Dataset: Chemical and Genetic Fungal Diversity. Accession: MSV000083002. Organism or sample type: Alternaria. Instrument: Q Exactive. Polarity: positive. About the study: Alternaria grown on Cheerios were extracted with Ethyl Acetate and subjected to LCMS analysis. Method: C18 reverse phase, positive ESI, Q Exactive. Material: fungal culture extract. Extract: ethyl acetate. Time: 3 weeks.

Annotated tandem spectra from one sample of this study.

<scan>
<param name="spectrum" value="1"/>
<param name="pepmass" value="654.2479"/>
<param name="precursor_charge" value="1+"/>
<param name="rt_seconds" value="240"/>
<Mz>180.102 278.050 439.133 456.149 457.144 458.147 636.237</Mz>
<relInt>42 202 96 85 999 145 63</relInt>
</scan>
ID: Best formula C31H33F2N7O7 as [M+H]+; not identified further.
Fragment ions: 180.102 C10H14NO2+; 278.050 C13H8F2N2O3+•; 636.237 C31H32F2N7O6+ loss of H2O

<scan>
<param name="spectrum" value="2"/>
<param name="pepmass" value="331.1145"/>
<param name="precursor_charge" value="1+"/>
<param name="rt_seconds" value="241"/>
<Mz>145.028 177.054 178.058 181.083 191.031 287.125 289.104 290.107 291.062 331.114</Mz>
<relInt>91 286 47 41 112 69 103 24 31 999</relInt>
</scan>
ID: The ion is C16H20NaO6+. Estimated probability 0.93.
Fragment ions: 145.028 C9H5O2+ loss of C7H15NaO4; 177.054 C10H9O3+ loss of C6H11NaO3; 181.083 C8H14NaO3+ loss of C8H6O3; 191.031 C8H8NaO4+ loss of C8H12O2; 287.125 C15H20NaO4+ loss of CO2; 289.104 C14H18NaO5+ loss of C2H2O; 331.114 C16H20NaO6+ (precursor)

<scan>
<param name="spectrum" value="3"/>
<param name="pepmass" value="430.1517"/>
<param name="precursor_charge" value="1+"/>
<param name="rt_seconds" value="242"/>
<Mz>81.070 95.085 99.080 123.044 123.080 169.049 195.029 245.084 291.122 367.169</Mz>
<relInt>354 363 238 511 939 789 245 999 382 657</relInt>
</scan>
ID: The ion is C19H28NO8S+. Likely class: Macrolides and analogues. Estimated probability 1.00.
Fragment ions: 81.070 C6H9+; 95.085 C7H11+; 99.080 C6H11O+; 123.044 C7H7O2+; 123.080 C8H11O+; 169.049 C8H9O4+; 195.029 C9H7O5+; 245.084 C11H17O4S+ loss of C8H11NO4; 291.122 C16H19O5+ loss of C3H9NO3S

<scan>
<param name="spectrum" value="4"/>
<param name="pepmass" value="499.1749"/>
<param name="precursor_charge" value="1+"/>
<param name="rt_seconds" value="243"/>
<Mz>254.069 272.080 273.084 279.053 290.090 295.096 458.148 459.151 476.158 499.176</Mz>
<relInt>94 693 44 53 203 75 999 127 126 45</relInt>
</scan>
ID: Unknown.

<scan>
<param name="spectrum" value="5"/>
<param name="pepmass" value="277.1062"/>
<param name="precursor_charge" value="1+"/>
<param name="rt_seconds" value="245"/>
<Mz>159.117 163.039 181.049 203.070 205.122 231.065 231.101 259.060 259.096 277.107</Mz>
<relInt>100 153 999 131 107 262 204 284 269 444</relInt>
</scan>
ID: The ion is C15H17O5+. Estimated probability 1.00.
Fragment ions: 159.117 C12H15+ loss of C3H2O5; 163.039 C9H7O3+ loss of C6H10O2; 181.049 C9H9O4+ loss of C6H8O; 203.070 C12H11O3+ loss of C3H6O2; 205.122 C13H17O2+ loss of C2O3; 231.065 C13H11O4+ loss of C2H6O; 231.101 C14H15O3+ loss of CH2O2; 259.096 C15H15O4+ loss of H2O; 277.107 C15H17O5+ (precursor)

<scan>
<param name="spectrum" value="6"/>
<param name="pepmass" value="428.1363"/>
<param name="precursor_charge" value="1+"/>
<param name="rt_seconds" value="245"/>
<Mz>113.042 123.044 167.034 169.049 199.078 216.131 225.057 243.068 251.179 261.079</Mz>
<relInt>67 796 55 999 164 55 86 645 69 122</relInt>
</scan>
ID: Ion C19H26NO8S+, likely [M+NH4]+ of C19H22O8S; structure open. Likely class: Macrolides and analogues. Estimated probability 1.00.
Fragment ions: 113.042 C6H9S+; 123.044 C7H7O2+; 167.034 C8H7O4+; 169.049 C8H9O4+; 199.078 C10H15O2S+; 225.057 C11H13O3S+; 243.068 C11H15O4S+ loss of C8H11NO4; 261.079 C11H17O5S+ loss of C8H9NO3
Possible structures for C19H22O8S [M+NH4]+ (probability): 0.09 Cyclothiocurvularin A, CC1CCCC2SCC(O)(C(=O)O)C2C(=O)c2c(O)cc(O)cc2CC(=O)O1; 0.04 CC1CCCC(SCC(=O)C(=O)O)CC(=O)c2c(O)cc(O)cc2CC(=O)O1 (in silico); 0.87 none of these

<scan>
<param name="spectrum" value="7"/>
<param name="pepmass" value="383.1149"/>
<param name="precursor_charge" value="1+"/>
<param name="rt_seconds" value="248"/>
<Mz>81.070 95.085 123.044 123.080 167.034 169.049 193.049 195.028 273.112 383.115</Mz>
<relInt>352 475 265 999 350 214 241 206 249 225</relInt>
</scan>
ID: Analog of Sumalarin C (CC1CCCC(SCC(O)C(=O)O)CC(=O)c2c(O)cc(O)cc2CC(=O)O1); mass difference -30.0106, -CH2O. Formula C18H22O7S, [M+H]+. The scaffold is a hypothesis.
Fragment ions: 81.070 C6H9+; 95.085 C7H11+; 123.044 C7H7O2+; 123.080 C8H11O+; 167.034 C8H7O4+; 169.049 C8H9O4+; 193.049 C10H9O4+ loss of C8H14O3S; 195.028 C9H7O5+ loss of C9H16O2S; 273.112 C16H17O4+ loss of C2H6O3S; 383.115 C18H23O7S+ (precursor)

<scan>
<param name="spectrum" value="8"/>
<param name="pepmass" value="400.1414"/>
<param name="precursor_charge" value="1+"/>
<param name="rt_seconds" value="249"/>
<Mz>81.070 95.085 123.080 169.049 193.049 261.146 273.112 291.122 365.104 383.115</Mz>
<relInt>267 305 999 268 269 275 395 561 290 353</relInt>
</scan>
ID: Ion C18H26NO7S+, likely [M+NH4]+ of C18H22O7S; structure open. Estimated probability 1.00.
Fragment ions: 81.070 C6H9+; 95.085 C7H11+; 123.080 C8H11O+; 169.049 C8H9O4+; 193.049 C10H9O4+; 273.112 C16H17O4+ loss of C2H9NO3S; 291.122 C16H19O5+ loss of C2H7NO2S; 365.104 C18H21O6S+ loss of H2O + NH3; 383.115 C18H23O7S+ loss of NH3
Possible structures for C18H22O7S [M+NH4]+ (probability): 0.16 CC1CCCC(SCC(=O)O)CC(=O)c2c(O)cc(O)cc2CC(=O)O1 (in silico); 0.84 none of these

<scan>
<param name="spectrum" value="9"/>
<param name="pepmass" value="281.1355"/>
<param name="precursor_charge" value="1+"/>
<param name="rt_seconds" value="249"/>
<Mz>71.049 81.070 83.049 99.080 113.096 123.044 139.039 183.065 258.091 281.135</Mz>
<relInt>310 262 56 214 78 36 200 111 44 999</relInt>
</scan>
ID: The ion is C13H22NaO5+. This ion alone may not settle the call. Estimated probability 0.94.
Fragment ions: 71.049 C4H7O+; 81.070 C6H9+; 83.049 C5H7O+ loss of C8H15NaO4; 99.080 C6H11O+ loss of C7H11NaO4; 113.096 C7H13O+ loss of C6H9NaO4; 123.044 C7H7O2+ loss of C6H15NaO3; 139.039 C7H7O3+ loss of C6H15NaO2; 183.065 C9H11O4+ loss of C4H11NaO; 281.135 C13H22NaO5+ (precursor)

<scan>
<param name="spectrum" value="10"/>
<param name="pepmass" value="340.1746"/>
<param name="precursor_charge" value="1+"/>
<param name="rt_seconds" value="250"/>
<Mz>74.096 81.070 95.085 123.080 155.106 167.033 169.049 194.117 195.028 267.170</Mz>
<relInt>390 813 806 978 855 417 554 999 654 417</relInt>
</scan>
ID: The ion is C17H26NO6+. Estimated probability 1.00.
Fragment ions: 81.070 C6H9+; 95.085 C7H11+; 123.080 C8H11O+; 155.106 C9H15O2+ loss of C8H11NO4; 167.033 C8H7O4+ loss of C9H19NO2; 169.049 C8H9O4+ loss of C9H17NO2; 194.117 C11H16NO2+ loss of C6H10O4; 195.028 C9H7O5+ loss of C8H19NO

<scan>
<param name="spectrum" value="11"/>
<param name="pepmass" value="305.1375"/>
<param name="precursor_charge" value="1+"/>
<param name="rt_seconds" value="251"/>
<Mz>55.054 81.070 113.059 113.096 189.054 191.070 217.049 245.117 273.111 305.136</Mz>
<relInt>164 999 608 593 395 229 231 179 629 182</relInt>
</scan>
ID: The ion is C17H21O5+. Possibly formed in the source. Estimated probability 0.99.
Fragment ions: 55.054 C4H7+; 81.070 C6H9+; 113.059 C6H9O2+ loss of C11H12O3; 113.096 C7H13O+ loss of C10H8O4; 189.054 C11H9O3+ loss of C6H12O2; 191.070 C11H11O3+ loss of C6H10O2; 217.049 C12H9O4+ loss of C5H12O; 245.117 C15H17O3+ loss of C2H4O2; 273.111 C16H17O4+ loss of CH4O; 305.136 C17H21O5+ (precursor)

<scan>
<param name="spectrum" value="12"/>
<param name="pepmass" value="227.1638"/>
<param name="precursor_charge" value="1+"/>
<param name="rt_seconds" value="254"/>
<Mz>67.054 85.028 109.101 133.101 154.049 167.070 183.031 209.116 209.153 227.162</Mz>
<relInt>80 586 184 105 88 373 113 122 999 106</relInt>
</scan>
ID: The ion is C13H23O3+. Estimated probability 0.97.
Fragment ions: 67.054 C5H7+ loss of C8H16O3; 85.028 C4H5O2+ loss of C9H18O; 109.101 C8H13+ loss of C5H10O3; 133.101 C10H13+ loss of C3H10O3; 209.153 C13H21O2+ loss of H2O; 227.162 C13H23O3+ (precursor)

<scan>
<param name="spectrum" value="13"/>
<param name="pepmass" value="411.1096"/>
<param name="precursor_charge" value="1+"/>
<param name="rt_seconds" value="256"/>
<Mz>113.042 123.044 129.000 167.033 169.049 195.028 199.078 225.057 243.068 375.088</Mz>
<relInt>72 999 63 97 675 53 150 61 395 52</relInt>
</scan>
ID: Ion C19H23O8S+, likely [M+H]+ of C19H22O8S; structure open. Estimated probability 0.98.
Fragment ions: 113.042 C6H9S+; 123.044 C7H7O2+; 129.000 C5H5O2S+; 167.033 C8H7O4+; 169.049 C8H9O4+; 195.028 C9H7O5+; 199.078 C10H15O2S+; 225.057 C11H13O3S+ loss of C8H10O5; 243.068 C11H15O4S+ loss of C8H8O4; 375.088 C19H19O6S+ loss of 2 H2O
Possible structures for C19H22O8S [M+H]+ (probability): 0.31 Cyclothiocurvularin A, CC1CCCC2SCC(O)(C(=O)O)C2C(=O)c2c(O)cc(O)cc2CC(=O)O1; 0.69 none of these

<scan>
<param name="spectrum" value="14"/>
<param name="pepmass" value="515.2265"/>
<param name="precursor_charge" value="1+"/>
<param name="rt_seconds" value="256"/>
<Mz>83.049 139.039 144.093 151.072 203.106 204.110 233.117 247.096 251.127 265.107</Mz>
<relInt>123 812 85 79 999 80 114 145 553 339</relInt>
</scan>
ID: The ion is C28H35O9+. Estimated probability 0.93.
Fragment ions: 83.049 C5H7O+; 139.039 C7H7O3+; 203.106 C13H15O2+; 233.117 C14H17O3+; 247.096 C14H15O4+; 251.127 C14H19O4+; 265.107 C14H17O5+

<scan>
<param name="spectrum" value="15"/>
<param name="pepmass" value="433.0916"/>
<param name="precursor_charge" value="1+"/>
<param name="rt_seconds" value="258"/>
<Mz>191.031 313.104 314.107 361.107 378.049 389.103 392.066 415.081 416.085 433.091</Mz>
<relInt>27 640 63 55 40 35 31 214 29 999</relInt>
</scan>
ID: Ion C19H22NaO8S+, likely [M+Na]+ of C19H22O8S; structure open. Likely class: Macrolides and analogues. Estimated probability 0.99.
Fragment ions: 191.031 C8H8NaO4+; 313.104 C16H18NaO5+ loss of C3H4O3S; 361.107 C17H22NaO5S+ loss of C2O3; 389.103 C18H22NaO6S+ loss of CO2; 415.081 C19H20NaO7S+ loss of H2O; 433.091 C19H22NaO8S+ (precursor)
Possible structures for C19H22O8S [M+Na]+ (probability): 0.16 CC1CCCC(SCC(=O)C(=O)O)CC(=O)c2c(O)cc(O)cc2CC(=O)O1 (in silico); 0.04 Cyclothiocurvularin A, CC1CCCC2SCC(O)(C(=O)O)C2C(=O)c2c(O)cc(O)cc2CC(=O)O1; 0.80 none of these

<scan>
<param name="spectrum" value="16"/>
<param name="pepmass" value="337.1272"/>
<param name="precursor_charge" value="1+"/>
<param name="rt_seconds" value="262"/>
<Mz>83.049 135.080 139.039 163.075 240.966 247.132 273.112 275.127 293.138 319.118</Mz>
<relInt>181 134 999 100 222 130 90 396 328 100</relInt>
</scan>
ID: Ion C17H21O7+, likely [M+H]+ of C17H20O7; structure open. Estimated probability 0.88.
Fragment ions: 83.049 C5H7O+; 135.080 C9H11O+; 139.039 C7H7O3+ loss of C10H14O4; 163.075 C10H11O2+ loss of C7H10O5; 247.132 C15H19O3+ loss of C2H2O4; 273.112 C16H17O4+ loss of CH2O2 + H2O; 275.127 C16H19O4+ loss of CH2O3; 293.138 C16H21O5+ loss of CO2; 319.118 C17H19O6+ loss of H2O

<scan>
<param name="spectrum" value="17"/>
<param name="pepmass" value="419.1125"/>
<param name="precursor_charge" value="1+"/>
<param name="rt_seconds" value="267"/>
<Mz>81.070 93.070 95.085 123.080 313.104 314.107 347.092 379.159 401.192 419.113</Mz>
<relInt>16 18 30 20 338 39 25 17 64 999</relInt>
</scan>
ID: Ion C19H24NaO7S+, likely [M+Na]+ of C19H24O7S; structure open. Estimated probability 0.99.
Fragment ions: 81.070 C6H9+; 93.070 C7H9+; 95.085 C7H11+; 123.080 C8H11O+; 313.104 C16H18NaO5+ loss of C3H6O2S; 347.092 C16H20NaO5S+ loss of C3H4O2; 419.113 C19H24NaO7S+ (precursor)
Possible structures for C19H24O7S [M+Na]+ (probability): 0.11 CC1CCCC(SCCC(=O)O)CC(=O)c2c(O)cc(O)cc2CC(=O)O1 (in silico); 0.03 COC(=O)CSC1CCCC(C)OC(=O)Cc2cc(O)cc(O)c2C(=O)C1 (in silico); 0.86 none of these

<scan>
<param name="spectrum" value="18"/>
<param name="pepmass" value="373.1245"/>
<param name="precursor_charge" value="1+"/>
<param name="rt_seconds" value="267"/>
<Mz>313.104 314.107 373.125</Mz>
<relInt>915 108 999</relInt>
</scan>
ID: Ion C18H22NaO7+, likely [M+Na]+ of C18H22O7; structure open. Estimated probability 1.00.
Fragment ions: 313.104 C16H18NaO5+ loss of C2H4O2; 373.125 C18H22NaO7+ (precursor)
Possible structures for C18H22O7 [M+Na]+ (probability): 0.09 Alterchromanone A, CC(=O)OC(C)CCCC1CC(=O)c2c(CC(=O)O)cc(O)cc2O1; 0.04 CC(=O)OC1CCCC(C)OC(=O)Cc2cc(O)cc(O)c2C(=O)C1 (in silico); 0.87 none of these

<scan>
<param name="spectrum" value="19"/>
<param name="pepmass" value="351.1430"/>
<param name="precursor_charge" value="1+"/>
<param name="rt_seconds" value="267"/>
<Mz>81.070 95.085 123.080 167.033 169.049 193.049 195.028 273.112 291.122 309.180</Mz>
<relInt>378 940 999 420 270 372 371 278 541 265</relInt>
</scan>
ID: Ion C18H23O7+, likely [M+H]+ of C18H22O7; structure open. Estimated probability 0.99.
Fragment ions: 81.070 C6H9+; 95.085 C7H11+; 123.080 C8H11O+; 167.033 C8H7O4+ loss of C10H16O3; 169.049 C8H9O4+ loss of C10H14O3; 193.049 C10H9O4+ loss of C8H14O3; 195.028 C9H7O5+ loss of C9H16O2; 273.112 C16H17O4+ loss of C2H6O3; 291.122 C16H19O5+ loss of C2H4O2
Possible structures for C18H22O7 [M+H]+ (probability): 0.10 Alterchromanone A, CC(=O)OC(C)CCCC1CC(=O)c2c(CC(=O)O)cc(O)cc2O1; 0.08 CC(=O)OC1CCCC(C)OC(=O)Cc2cc(O)cc(O)c2C(=O)C1 (in silico); 0.82 none of these

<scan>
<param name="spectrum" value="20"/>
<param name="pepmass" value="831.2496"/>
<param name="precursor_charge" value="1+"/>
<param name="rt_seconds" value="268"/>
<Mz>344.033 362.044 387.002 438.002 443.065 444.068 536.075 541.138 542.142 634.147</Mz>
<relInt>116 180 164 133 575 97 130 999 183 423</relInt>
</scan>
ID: Unknown.
